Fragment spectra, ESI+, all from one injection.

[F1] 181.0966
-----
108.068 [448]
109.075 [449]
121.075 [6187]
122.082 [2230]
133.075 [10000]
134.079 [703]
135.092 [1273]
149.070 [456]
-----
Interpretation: Composition C9H13N2O2+; not identified further. RT = 1.0 min

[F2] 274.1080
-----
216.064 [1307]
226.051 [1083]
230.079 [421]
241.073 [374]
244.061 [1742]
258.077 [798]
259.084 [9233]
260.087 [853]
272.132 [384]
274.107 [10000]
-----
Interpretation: C15H16NO4+; most likely C15H15NO4 as [M+H]+. No structure assigned. RT = 0.7 min

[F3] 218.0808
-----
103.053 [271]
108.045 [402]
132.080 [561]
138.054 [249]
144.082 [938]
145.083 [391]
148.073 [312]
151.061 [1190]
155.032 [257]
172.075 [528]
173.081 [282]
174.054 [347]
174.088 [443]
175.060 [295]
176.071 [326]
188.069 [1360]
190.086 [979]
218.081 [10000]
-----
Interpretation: Composition C12H12NO3+; not identified further. RT = 0.6 min.
Possible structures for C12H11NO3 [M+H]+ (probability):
N-(1,3-benzodioxol-5-yl)pent-4-ynamide, C#CCCC(=O)Nc1ccc2c(c1)OCO2, p=0.50
something else, p=0.50

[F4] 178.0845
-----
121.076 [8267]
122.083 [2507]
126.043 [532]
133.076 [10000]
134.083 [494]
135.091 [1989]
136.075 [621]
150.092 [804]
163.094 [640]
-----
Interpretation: Not annotated. RT = 1.1 min

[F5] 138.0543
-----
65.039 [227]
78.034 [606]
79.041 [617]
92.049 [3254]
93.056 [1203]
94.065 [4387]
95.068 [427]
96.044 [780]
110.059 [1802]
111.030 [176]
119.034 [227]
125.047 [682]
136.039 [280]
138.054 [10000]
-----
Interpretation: Composition C7H8NO2+; not identified further. Likely class: Pyridines and derivatives. RT = 0.3 min

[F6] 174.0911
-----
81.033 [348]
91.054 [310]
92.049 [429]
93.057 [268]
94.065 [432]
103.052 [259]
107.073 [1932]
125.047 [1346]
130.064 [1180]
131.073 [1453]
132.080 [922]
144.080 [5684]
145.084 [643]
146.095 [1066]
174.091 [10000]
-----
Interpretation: Fragment formulas: 146.095 C10H12N+, 144.080 C10H10N+, 132.080 C9H10N+, 130.064 C9H8N+. Composition C11H12NO+; not identified further. Possibly formed in the source. RT = 0.6 min

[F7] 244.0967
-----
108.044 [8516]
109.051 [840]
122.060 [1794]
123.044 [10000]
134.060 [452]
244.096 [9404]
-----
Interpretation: Fragment formulas: 134.060 C8H8NO+, 123.044 C7H7O2+, 122.060 C7H8NO+, 108.044 C6H6NO+. C14H14NO3+; most likely C14H13NO3 as [M+H]+. No structure assigned. RT = 0.6 min

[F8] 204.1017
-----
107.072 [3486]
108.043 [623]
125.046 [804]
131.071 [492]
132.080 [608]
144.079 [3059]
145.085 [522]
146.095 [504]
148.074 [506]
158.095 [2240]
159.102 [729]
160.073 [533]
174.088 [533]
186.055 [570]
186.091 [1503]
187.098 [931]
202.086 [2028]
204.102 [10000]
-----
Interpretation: Peaks explained: 158.095 C11H12N+, 144.079 C10H10N+. Composition C12H14NO2+; not identified further. RT = 0.4 min

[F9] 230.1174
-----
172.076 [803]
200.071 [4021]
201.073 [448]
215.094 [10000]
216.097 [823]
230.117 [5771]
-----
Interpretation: Fragments: 200.071 C12H10NO2+, 172.076 C11H10NO+. C14H16NO2+; most likely C14H15NO2 as [M+H]+. No structure assigned. RT = 0.7 min

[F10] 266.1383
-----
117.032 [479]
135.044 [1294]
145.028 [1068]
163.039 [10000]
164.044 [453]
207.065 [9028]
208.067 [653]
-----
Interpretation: Putatively Caffeoylcholine (C14H20NO4, [M]+): C[N+](C)(C)CCOC(=O)C=Cc1ccc(O)c(O)c1. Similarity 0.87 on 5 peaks. RT = 1.0 min

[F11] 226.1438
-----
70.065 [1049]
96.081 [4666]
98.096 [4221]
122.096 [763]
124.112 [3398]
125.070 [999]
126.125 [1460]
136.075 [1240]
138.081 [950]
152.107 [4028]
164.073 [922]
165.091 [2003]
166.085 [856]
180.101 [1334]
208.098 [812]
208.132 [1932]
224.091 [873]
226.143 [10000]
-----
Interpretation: Composition C12H20NO3+; not identified further. RT = 0.5 min

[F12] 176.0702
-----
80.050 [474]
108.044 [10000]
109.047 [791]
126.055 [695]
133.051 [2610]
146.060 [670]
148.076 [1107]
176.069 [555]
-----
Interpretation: Composition C10H10NO2+; not identified further. RT = 1.2 min

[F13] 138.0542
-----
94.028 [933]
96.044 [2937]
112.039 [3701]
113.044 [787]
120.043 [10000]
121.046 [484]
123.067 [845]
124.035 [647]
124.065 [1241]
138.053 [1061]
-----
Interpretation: Composition C7H8NO2+; not identified further. RT = 1.2 min

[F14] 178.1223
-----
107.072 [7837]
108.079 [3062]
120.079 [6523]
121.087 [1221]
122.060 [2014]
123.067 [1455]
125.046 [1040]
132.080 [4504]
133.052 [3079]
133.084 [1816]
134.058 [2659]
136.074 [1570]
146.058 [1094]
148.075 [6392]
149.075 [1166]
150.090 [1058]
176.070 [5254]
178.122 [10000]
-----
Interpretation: C11H16NO+; most likely C11H15NO as [M+H]+. No structure assigned. RT = 0.5 min

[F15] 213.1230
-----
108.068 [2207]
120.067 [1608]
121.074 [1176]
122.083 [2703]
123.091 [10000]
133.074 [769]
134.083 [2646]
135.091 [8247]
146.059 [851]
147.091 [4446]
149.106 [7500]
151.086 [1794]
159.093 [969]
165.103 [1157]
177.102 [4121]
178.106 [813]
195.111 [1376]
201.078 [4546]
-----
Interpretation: Assigned ions: 135.091 C8H11N2+, 123.091 C7H11N2+. C10H17N2O3+; most likely C10H16N2O3 as [M+H]+. No structure assigned. Likely class: Diazines. RT = 1.0 min

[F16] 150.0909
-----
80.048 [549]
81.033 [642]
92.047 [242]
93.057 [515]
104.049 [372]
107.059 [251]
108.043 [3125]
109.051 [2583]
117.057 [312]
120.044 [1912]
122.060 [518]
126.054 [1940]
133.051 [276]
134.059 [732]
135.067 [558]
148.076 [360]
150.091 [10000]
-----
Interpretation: Main product ions: 134.059 C8H8NO+, 122.060 C7H8NO+, 120.044 C7H6NO+, 108.043 C6H6NO+, 104.049 C7H6N+, 81.033 C5H5O+. Composition C9H12NO+; not identified further. RT = 0.4 min

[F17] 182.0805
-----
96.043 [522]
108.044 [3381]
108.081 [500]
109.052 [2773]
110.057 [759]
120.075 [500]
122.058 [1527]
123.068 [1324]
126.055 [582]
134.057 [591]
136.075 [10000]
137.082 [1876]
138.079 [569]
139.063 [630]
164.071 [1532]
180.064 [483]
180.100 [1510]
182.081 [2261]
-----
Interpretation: C9H12NO3+; most likely C9H11NO3 as [M+H]+. No structure assigned. RT = 0.4 min

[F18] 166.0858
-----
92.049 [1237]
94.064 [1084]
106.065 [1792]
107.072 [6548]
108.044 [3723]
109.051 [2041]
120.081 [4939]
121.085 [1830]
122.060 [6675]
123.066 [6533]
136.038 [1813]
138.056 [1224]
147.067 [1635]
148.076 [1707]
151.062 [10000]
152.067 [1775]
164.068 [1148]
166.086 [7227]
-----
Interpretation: Fragment formulas: 148.076 C9H10NO+, 136.038 C7H6NO2+, 122.060 C7H8NO+, 120.081 C8H10N+, 108.044 C6H6NO+, 106.065 C7H8N+. C9H12NO2+; most likely C9H11NO2 as [M+H]+. No structure assigned. RT = 0.3 min

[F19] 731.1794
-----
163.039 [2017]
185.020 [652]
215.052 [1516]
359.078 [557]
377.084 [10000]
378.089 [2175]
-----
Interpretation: Composition C32H36NaO18+; not identified further. Likely class: Organooxygen compounds. RT = 0.9 min

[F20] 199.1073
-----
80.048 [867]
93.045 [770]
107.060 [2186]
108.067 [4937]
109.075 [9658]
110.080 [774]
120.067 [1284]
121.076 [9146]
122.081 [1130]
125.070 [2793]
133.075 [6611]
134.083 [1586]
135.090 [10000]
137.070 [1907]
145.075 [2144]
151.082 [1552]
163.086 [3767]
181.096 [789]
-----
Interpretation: C9H15N2O3+; most likely C9H14N2O3 as [M+H]+. No structure assigned. Likely class: Diazines. RT = 0.5 min.
Possible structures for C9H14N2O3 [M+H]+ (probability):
2-Methyl-3-(2',3',4'-trihydroxybutyl)pyrazine, Cc1nccnc1CC(O)C(O)CO, p=0.36
4-(6-methylpyrazin-2-yl)butane-1,2,3-triol, Cc1cncc(CC(O)C(O)CO)n1, p=0.17
something else, p=0.47

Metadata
Source given for the study: food metagenome
Acquired on: maXis
Sample: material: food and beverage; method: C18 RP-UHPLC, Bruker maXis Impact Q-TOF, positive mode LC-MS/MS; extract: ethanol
Dataset: Global Foodomics dataset 3500
Keywords: food
